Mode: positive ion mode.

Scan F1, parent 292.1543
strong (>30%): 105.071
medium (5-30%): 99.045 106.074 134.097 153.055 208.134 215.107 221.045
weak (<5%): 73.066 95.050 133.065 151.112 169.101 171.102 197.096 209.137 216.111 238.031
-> The ion is C16H22NO4+. Eluted at 11.8 min.
Peak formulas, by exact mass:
  215.107 = C14H15O2+ loss of C2H7NO2
  208.134 = C12H18NO2+ loss of C4H4O2
  153.055 = C8H9O3+ loss of C8H13NO
  133.065 = C9H9O+ loss of C7H13NO3
  105.071 = C8H9+ loss of C8H13NO4
  99.045 = C5H7O2+ loss of C11H15NO2

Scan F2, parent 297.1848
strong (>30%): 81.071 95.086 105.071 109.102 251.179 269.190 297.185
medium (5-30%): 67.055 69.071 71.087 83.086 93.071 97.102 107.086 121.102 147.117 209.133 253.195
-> The ion is C20H25O2+. Eluted at 11.9 min.
Peak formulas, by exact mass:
  297.185 = C20H25O2+ precursor
  269.190 = C19H25O+ loss of CO
  253.195 = C19H25+ loss of CO2
  251.179 = C19H23+ loss of CH2O2
  209.133 = C16H17+ loss of C4H8O2
  147.117 = C11H15+ loss of C9H10O2
  121.102 = C9H13+ loss of C11H12O2
  109.102 = C8H13+ loss of C12H12O2
  107.086 = C8H11+ loss of C12H14O2
  105.071 = C8H9+ loss of C12H16O2
  97.102 = C7H13+
  95.086 = C7H11+
  93.071 = C7H9+
  83.086 = C6H11+
  81.071 = C6H9+
  71.087 = C5H11+
  69.071 = C5H9+
  67.055 = C5H7+

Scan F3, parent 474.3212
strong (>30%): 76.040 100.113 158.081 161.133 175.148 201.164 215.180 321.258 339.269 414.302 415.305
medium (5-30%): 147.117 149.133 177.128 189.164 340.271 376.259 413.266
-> The ion is C28H44NO5+. Likely class: Steroids and steroid derivatives. Eluted at 11.9 min.
Peak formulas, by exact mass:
  414.302 = C26H40NO3+ loss of C2H4O2
  339.269 = C24H35O+ loss of C4H9NO4
  321.258 = C24H33+ loss of C4H11NO5
  215.180 = C16H23+
  201.164 = C15H21+
  189.164 = C14H21+
  177.128 = C12H17O+
  175.148 = C13H19+
  161.133 = C12H17+
  158.081 = C7H12NO3+
  149.133 = C11H17+
  147.117 = C11H15+
  100.113 = C6H14N+
  76.040 = C2H6NO2+

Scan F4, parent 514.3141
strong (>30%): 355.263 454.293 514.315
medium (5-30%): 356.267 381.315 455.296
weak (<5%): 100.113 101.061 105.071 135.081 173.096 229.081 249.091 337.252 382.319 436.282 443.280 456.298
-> Likely formula C28H45NO6 ([M+Na]+, ion C28H45NNaO6+). Likely class: Steroids and steroid derivatives. Eluted at 11.9 min.
Peak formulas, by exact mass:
  514.315 = C28H45NNaO6+ precursor
  454.293 = C26H41NNaO4+ loss of C2H4O2
  436.282 = C26H39NNaO3+ loss of C2H6O3
  337.252 = C22H34NaO+ loss of C6H11NO5
  249.091 = C17H13O2+
  105.071 = C8H9+
  101.061 = C5H9O2+

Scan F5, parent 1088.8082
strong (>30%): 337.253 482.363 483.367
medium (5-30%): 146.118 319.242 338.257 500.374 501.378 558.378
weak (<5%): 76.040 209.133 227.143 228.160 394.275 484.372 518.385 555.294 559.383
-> Likely formula C31H53NO6 ([2M+NH4]+, ion C62H110N3O12+). Another ion of the same compound would help confirm this. Eluted at 11.9 min.
Peak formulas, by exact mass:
  482.363 = C31H48NO3+
  319.242 = C24H31+
  146.118 = C7H16NO2+
  76.040 = C2H6NO2+

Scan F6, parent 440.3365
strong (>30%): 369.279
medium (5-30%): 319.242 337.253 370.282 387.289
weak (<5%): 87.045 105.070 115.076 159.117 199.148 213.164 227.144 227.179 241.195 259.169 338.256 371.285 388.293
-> C25H42O5, [M+NH4]+: Cholic Acid, Methyl Ester or an isomer (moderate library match). COC(=O)CCC(C)C1CCC2C3C(O)CC4CC(O)CCC4(C)C3CC(O)C12C. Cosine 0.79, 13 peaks. Eluted at 12.0 min.
Peak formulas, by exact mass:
  387.289 = C25H39O3+ loss of 2 H2O + NH3
  369.279 = C25H37O2+ loss of H9NO3
  337.253 = C24H33O+ loss of CH13NO4
  241.195 = C18H25+ loss of C7H21NO5
  213.164 = C16H21+
  199.148 = C15H19+
  159.117 = C12H15+
  115.076 = C6H11O2+

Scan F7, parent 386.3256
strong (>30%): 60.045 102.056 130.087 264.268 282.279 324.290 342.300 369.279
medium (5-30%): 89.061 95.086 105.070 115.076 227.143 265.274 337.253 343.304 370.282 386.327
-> The ion is C22H44NO4+. Eluted at 12.0 min.
Peak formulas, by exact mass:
  386.327 = C22H44NO4+ precursor
  342.300 = C20H40NO3+ loss of C2H4O
  324.290 = C20H38NO2+ loss of C2H6O2
  282.279 = C18H36NO+ loss of C4H8O3
  264.268 = C18H34N+ loss of C4H10O4
  130.087 = C6H12NO2+
  115.076 = C6H11O2+
  105.070 = C8H9+
  102.056 = C4H8NO2+
  95.086 = C7H11+
  60.045 = C2H6NO+

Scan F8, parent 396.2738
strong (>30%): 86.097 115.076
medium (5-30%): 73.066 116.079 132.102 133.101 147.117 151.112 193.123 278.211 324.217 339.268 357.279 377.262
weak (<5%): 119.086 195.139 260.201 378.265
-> Likely formula C22H37NO5 ([M+H]+, ion C22H38NO5+). Likely class: Carboxylic acids and derivatives. Eluted at 12.0 min.
Peak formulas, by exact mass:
  324.217 = C18H30NO4+ loss of C4H8O
  278.211 = C17H28NO2+ loss of C5H10O3
  260.201 = C17H26NO+ loss of C5H12O4
  193.123 = C12H17O2+
  151.112 = C10H15O+
  147.117 = C11H15+
  133.101 = C10H13+
  132.102 = C6H14NO2+
  119.086 = C9H11+
  115.076 = C6H11O2+
  86.097 = C5H12N+
  73.066 = C4H9O+

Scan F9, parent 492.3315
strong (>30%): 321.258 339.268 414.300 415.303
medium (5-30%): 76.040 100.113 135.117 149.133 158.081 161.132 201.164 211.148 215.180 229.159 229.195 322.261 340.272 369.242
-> Likely formula C28H45NO6 ([M+H]+, ion C28H46NO6+). Eluted at 12.0 min.
Peak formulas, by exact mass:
  414.300 = C26H40NO3+ loss of C2H6O3
  339.268 = C24H35O+ loss of C4H11NO5
  229.195 = C17H25+
  229.159 = C16H21O+
  215.180 = C16H23+
  211.148 = C16H19+
  201.164 = C15H21+
  161.132 = C12H17+
  158.081 = C7H12NO3+
  149.133 = C11H17+
  135.117 = C10H15+
  100.113 = C6H14N+
  76.040 = C2H6NO2+

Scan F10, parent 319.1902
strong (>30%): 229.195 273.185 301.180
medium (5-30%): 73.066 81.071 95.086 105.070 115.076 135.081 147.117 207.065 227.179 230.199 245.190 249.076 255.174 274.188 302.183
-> Likely formula C19H26O4 ([M+H]+, ion C19H27O4+). Eluted at 12.0 min.
Chance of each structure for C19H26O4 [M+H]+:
  CC1CC23CC1CCC2C12CCCC(C)(C(=O)O1)C2C3C(=O)O (in silico): 13%
  C=C1CC23CC1CCC2C1CCCC(C)(C(=O)O)C1C3C(=O)O: 13%
  elisabanolide, CC1CCC2C(C)C3CC2(C1=O)C(=O)C1(C)C(=O)OC(C)(C)C31: 4%
  not listed: 70%
Peak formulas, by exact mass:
  301.180 = C19H25O3+ loss of H2O
  273.185 = C18H25O2+ loss of CH2O2
  255.174 = C18H23O+ loss of CH2O2 + H2O
  245.190 = C17H25O+ loss of C2H2O3
  229.195 = C17H25+ loss of C2H2O4
  227.179 = C17H23+ loss of C2H4O4
  207.065 = C11H11O4+ loss of C8H16
  147.117 = C11H15+ loss of C8H12O4
  115.076 = C6H11O2+
  105.070 = C8H9+
  95.086 = C7H11+
  81.071 = C6H9+
  73.066 = C4H9O+

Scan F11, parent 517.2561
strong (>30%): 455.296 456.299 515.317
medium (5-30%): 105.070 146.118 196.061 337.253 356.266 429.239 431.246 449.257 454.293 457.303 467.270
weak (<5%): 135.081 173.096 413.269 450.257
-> No annotation. Eluted at 12.0 min.

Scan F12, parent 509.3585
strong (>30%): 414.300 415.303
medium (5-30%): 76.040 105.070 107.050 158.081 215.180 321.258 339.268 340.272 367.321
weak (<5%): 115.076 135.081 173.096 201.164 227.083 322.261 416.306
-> Likely formula C28H45NO6 ([M+NH4]+, ion C28H49N2O6+). Likely class: Steroids and steroid derivatives. Eluted at 12.1 min.
Chance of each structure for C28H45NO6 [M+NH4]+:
  CC(=O)OC1CCC2(C)C(C1)CC(O)C1C2CCC2(C)C(C(C)CCC(=O)NCC(=O)O)CCC12 (in silico): 10%
  CC(=O)OC1CC2CC(O)CCC2(C)C2CCC3(C)C(C(C)CCC(=O)NCC(=O)O)CCC3C12 (in silico): 3%
  not listed: 87%
Peak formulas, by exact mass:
  414.300 = C26H40NO3+ loss of C2H9NO3
  367.321 = C23H43O3+ loss of C5H6N2O3
  227.083 = C13H11N2O2+
  215.180 = C16H23+
  173.096 = C12H13O+
  158.081 = C7H12NO3+
  107.050 = C7H7O+
  105.070 = C8H9+
  76.040 = C2H6NO2+

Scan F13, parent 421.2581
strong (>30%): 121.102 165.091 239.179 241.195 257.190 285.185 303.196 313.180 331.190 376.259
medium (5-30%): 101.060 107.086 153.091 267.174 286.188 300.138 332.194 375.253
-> The ion is C24H37O6+. Eluted at 12.1 min.
Peak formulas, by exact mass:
  375.253 = C23H35O4+ loss of CH2O2
  331.190 = C20H27O4+ loss of C4H10O2
  303.196 = C19H27O3+ loss of C5H10O3
  285.185 = C19H25O2+ loss of C5H12O4
  257.190 = C18H25O+ loss of C6H12O5
  241.195 = C18H25+ loss of C6H12O6
  239.179 = C18H23+ loss of C6H14O6
  165.091 = C10H13O2+
  153.091 = C9H13O2+
  121.102 = C9H13+
  107.086 = C8H11+
  101.060 = C5H9O2+

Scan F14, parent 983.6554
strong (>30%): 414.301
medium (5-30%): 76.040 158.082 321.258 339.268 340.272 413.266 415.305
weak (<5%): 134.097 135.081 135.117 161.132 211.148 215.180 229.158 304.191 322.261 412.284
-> The ion is C56H91N2O12+. Eluted at 12.1 min.
Peak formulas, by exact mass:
  414.301 = C26H40NO3+
  413.266 = C21H37N2O6+
  339.268 = C24H35O+
  321.258 = C24H33+
  215.180 = C16H23+
  158.082 = C7H12NO3+
  76.040 = C2H6NO2+

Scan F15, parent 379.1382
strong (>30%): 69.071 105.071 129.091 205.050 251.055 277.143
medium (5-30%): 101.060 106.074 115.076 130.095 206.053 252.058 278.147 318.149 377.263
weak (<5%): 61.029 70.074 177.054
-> Likely formula C19H22O8 ([M+H]+, ion C19H23O8+). Eluted at 12.1 min.
Peak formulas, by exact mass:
  277.143 = C16H21O4+ loss of C3H2O4
  251.055 = C12H11O6+ loss of C7H12O2
  205.050 = C11H9O4+ loss of C8H14O4
  177.054 = C10H9O3+
  129.091 = C7H13O2+
  115.076 = C6H11O2+
  105.071 = C8H9+
  101.060 = C5H9O2+
  69.071 = C5H9+
  61.029 = C2H5O2+

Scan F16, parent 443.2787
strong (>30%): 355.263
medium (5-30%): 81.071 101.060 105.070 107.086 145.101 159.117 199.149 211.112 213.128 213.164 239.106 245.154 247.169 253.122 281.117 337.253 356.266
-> Ion C25H40NaO5+; neutral C25H40O5, RDBE 6; structure open. Eluted at 12.1 min.
Peak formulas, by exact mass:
  247.169 = C16H23O2+ loss of C9H17NaO3
  245.154 = C16H21O2+ loss of C9H19NaO3
  213.164 = C16H21+
  213.128 = C15H17O+
  211.112 = C15H15O+
  199.149 = C15H19+
  159.117 = C12H15+
  145.101 = C11H13+
  107.086 = C8H11+
  105.070 = C8H9+
  101.060 = C5H9O2+
  81.071 = C6H9+

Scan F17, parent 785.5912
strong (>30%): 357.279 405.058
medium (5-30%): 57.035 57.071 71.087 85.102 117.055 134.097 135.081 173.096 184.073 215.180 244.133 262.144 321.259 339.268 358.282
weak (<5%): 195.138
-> The ion is C48H81O8+. Likely class: Steroids and steroid derivatives. Eluted at 12.1 min.
Chance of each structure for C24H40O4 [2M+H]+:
  Deoxycholic acid, CC(CCC(=O)O)C1CCC2C3CCC4CC(O)CCC4(C)C3CC(O)C12C: 30%
  ChenoDeoxyCholic acid, CC(CCC(=O)O)C1CCC2C3C(O)CC4CC(O)CCC4(C)C3CCC12C: 19%
  CC(CCC(=O)O)C1CCC2C3CCC4CC(O)CCC4(C)C3C(O)CC12C: 7%
  Hyodeoxycholic acid, CC(CCC(=O)O)C1CCC2C3CC(O)C4CC(O)CCC4(C)C3CCC12C: 7%
  1beta,3alpha-Dihydroxy-5beta-cholan-24-oic Acid, CC(CCC(=O)O)C1CCC2C3CCC4CC(O)CC(O)C4(C)C3CCC12C: 5%
  not listed: 32%
Peak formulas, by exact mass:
  357.279 = C24H37O2+
  339.268 = C24H35O+
  321.259 = C24H33+
  215.180 = C16H23+
  195.138 = C12H19O2+
  173.096 = C12H13O+
  117.055 = C5H9O3+
  85.102 = C6H13+
  71.087 = C5H11+
  57.071 = C4H9+
  57.035 = C3H5O+

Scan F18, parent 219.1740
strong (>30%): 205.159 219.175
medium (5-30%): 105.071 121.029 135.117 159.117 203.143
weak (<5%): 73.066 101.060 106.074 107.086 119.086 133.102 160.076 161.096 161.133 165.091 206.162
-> The ion is C15H23O+. Eluted at 12.1 min.
Peak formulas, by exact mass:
  219.175 = C15H23O+ precursor
  205.159 = C14H21O+ loss of CH2
  203.143 = C14H19O+ loss of CH4
  161.133 = C12H17+ loss of C3H6O
  161.096 = C11H13O+ loss of C4H10
  159.117 = C12H15+ loss of C3H8O
  135.117 = C10H15+ loss of C5H8O
  133.102 = C10H13+ loss of C5H10O
  119.086 = C9H11+ loss of C6H12O
  107.086 = C8H11+ loss of C7H12O
  105.071 = C8H9+ loss of C7H14O
  73.066 = C4H9O+ loss of C11H14

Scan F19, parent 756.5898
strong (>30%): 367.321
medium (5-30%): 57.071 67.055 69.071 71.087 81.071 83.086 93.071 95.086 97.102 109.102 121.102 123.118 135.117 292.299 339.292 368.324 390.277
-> The ion is C43H83NO7P+. Likely class: Glycerophospholipids. Eluted at 12.1 min.
Peak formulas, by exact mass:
  390.277 = C20H41NO4P+
  367.321 = C23H43O3+
  339.292 = C21H39O3+
  292.299 = C20H38N+
  135.117 = C10H15+
  123.118 = C9H15+
  121.102 = C9H13+
  109.102 = C8H13+
  97.102 = C7H13+
  95.086 = C7H11+
  93.071 = C7H9+
  83.086 = C6H11+
  81.071 = C6H9+
  71.087 = C5H11+
  69.071 = C5H9+
  67.055 = C5H7+
  57.071 = C4H9+

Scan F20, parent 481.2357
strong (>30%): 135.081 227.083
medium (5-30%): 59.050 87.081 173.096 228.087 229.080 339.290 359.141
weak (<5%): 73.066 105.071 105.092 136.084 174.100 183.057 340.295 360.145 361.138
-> Likely formula C26H37ClO6 ([M+H]+, ion C26H38ClO6+). Eluted at 12.1 min.
Peak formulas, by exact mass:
  227.083 = C12H16ClO2+
  173.096 = C12H13O+
  87.081 = C5H11O+
  59.050 = C3H7O+

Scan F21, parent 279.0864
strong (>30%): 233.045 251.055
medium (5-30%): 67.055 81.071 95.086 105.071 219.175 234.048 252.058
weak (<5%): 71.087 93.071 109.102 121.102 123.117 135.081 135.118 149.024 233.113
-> Likely formula C14H14O6 ([M+H]+, ion C14H15O6+). Eluted at 12.2 min.
Peak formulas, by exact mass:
  251.055 = C12H11O6+ loss of C2H4
  233.045 = C12H9O5+ loss of C2H6O
  105.071 = C8H9+ loss of C6H6O6
  95.086 = C7H11+ loss of C7H4O6
  81.071 = C6H9+ loss of C8H6O6
  67.055 = C5H7+

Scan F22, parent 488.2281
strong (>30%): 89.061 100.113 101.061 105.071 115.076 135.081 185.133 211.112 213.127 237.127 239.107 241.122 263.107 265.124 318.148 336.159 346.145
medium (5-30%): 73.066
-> Likely formula C26H33NO8 ([M+H]+, ion C26H34NO8+). Eluted at 12.2 min.
Peak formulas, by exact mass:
  336.159 = C21H22NO3+ loss of C5H12O5
  318.148 = C18H22O5+•
  265.124 = C18H17O2+
  263.107 = C18H15O2+
  241.122 = C16H17O2+
  239.107 = C16H15O2+
  237.127 = C17H17O+
  213.127 = C15H17O+
  211.112 = C15H15O+
  185.133 = C14H17+
  115.076 = C6H11O2+
  105.071 = C8H9+
  101.061 = C5H9O2+
  100.113 = C6H14N+
  89.061 = C4H9O2+
  73.066 = C4H9O+

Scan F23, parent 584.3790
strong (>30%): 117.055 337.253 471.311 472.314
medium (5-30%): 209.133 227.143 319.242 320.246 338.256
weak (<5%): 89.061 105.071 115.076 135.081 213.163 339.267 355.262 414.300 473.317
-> Likely formula C31H50O9 ([M+NH4]+, ion C31H54NO9+). Likely class: Steroids and steroid derivatives. Eluted at 12.2 min.
Peak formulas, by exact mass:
  471.311 = C29H43O5+ loss of C2H11NO4
  319.242 = C24H31+
  227.143 = C16H19O+
  213.163 = C16H21+
  209.133 = C16H17+
  117.055 = C5H9O3+
  105.071 = C8H9+

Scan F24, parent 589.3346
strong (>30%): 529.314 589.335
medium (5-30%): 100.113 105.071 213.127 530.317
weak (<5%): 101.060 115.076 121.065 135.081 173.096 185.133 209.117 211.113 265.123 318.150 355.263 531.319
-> Likely formula C31H50O9 ([M+Na]+, ion C31H50NaO9+). Eluted at 12.2 min.
Peak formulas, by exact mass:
  589.335 = C31H50NaO9+ precursor
  529.314 = C29H46NaO7+ loss of C2H4O2
  213.127 = C15H17O+
  173.096 = C12H13O+
  115.076 = C6H11O2+
  105.071 = C8H9+
  101.060 = C5H9O2+

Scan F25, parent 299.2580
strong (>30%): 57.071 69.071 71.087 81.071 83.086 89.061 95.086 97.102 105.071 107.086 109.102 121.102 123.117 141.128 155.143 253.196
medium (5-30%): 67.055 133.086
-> Likely formula C18H34O3 ([M+H]+, ion C18H35O3+). Eluted at 12.3 min.
Peak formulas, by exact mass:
  155.143 = C10H19O+ loss of C8H16O2
  141.128 = C9H17O+ loss of C9H18O2
  123.117 = C9H15+ loss of C9H20O3
  121.102 = C9H13+ loss of C9H22O3
  109.102 = C8H13+ loss of C10H22O3
  107.086 = C8H11+ loss of C10H24O3
  105.071 = C8H9+ loss of C10H26O3
  97.102 = C7H13+
  95.086 = C7H11+
  83.086 = C6H11+
  81.071 = C6H9+
  71.087 = C5H11+
  69.071 = C5H9+
  67.055 = C5H7+
  57.071 = C4H9+

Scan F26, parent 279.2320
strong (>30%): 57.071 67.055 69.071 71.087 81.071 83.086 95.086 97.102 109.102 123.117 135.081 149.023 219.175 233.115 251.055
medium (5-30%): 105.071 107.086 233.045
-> The ion is C18H31O2+. Eluted at 12.3 min.
Peak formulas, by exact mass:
  219.175 = C15H23O+ loss of C3H8O
  123.117 = C9H15+ loss of C9H16O2
  109.102 = C8H13+ loss of C10H18O2
  107.086 = C8H11+ loss of C10H20O2
  105.071 = C8H9+ loss of C10H22O2
  97.102 = C7H13+ loss of C11H18O2
  95.086 = C7H11+ loss of C11H20O2
  83.086 = C6H11+ loss of C12H20O2
  81.071 = C6H9+ loss of C12H22O2
  71.087 = C5H11+
  69.071 = C5H9+
  67.055 = C5H7+
  57.071 = C4H9+

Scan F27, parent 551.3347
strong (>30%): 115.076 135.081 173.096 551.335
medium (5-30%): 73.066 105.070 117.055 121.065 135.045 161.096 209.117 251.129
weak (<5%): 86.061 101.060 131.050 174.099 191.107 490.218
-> Likely formula C32H48O6 ([M+Na]+, ion C32H48NaO6+). Likely class: Steroids and steroid derivatives. Another ion of the same compound would help confirm this. Eluted at 12.4 min.
Peak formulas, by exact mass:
  551.335 = C32H48NaO6+ precursor
  251.129 = C14H19O4+
  209.117 = C12H17O3+
  191.107 = C12H15O2+
  173.096 = C12H13O+
  161.096 = C11H13O+
  135.045 = C8H7O2+
  131.050 = C9H7O+
  117.055 = C5H9O3+
  115.076 = C6H11O2+
  105.070 = C8H9+
  101.060 = C5H9O2+
  73.066 = C4H9O+

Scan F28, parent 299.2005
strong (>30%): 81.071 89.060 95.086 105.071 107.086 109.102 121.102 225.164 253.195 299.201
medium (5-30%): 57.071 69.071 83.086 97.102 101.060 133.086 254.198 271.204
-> The ion is C20H27O2+. Eluted at 12.4 min.
Peak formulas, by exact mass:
  299.201 = C20H27O2+ precursor
  253.195 = C19H25+ loss of CH2O2
  225.164 = C17H21+ loss of C3H6O2
  121.102 = C9H13+ loss of C11H14O2
  109.102 = C8H13+ loss of C12H14O2
  107.086 = C8H11+ loss of C12H16O2
  105.071 = C8H9+ loss of C12H18O2
  101.060 = C5H9O2+ loss of C15H18
  97.102 = C7H13+
  95.086 = C7H11+
  83.086 = C6H11+
  81.071 = C6H9+
  69.071 = C5H9+
  57.071 = C4H9+

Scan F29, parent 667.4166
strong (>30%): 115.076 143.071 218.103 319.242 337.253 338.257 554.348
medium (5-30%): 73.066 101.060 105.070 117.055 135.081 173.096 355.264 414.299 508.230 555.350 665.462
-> Likely formula C35H55NO10 ([M+NH4]+, ion C35H59N2O10+). Likely class: Steroids and steroid derivatives. Eluted at 12.4 min.
Peak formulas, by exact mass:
  554.348 = C33H48NO6+ loss of C2H11NO4
  508.230 = C26H36O10+•
  355.264 = C24H35O2+
  337.253 = C24H33O+
  319.242 = C24H31+
  218.103 = C9H16NO5+
  173.096 = C12H13O+
  143.071 = C7H11O3+
  117.055 = C5H9O3+
  115.076 = C6H11O2+
  105.070 = C8H9+
  101.060 = C5H9O2+
  73.066 = C4H9O+

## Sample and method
Source: Fusarium fujikuroi
MS platform: Q Exactive
Treatment: conditioned medium of R. solanacearum GMI1000 (ralsolamycin producer)
Medium: low-nitrogen ICI medium (6 mM NH4NO3)
Material: culture extract
Study: Fusarium
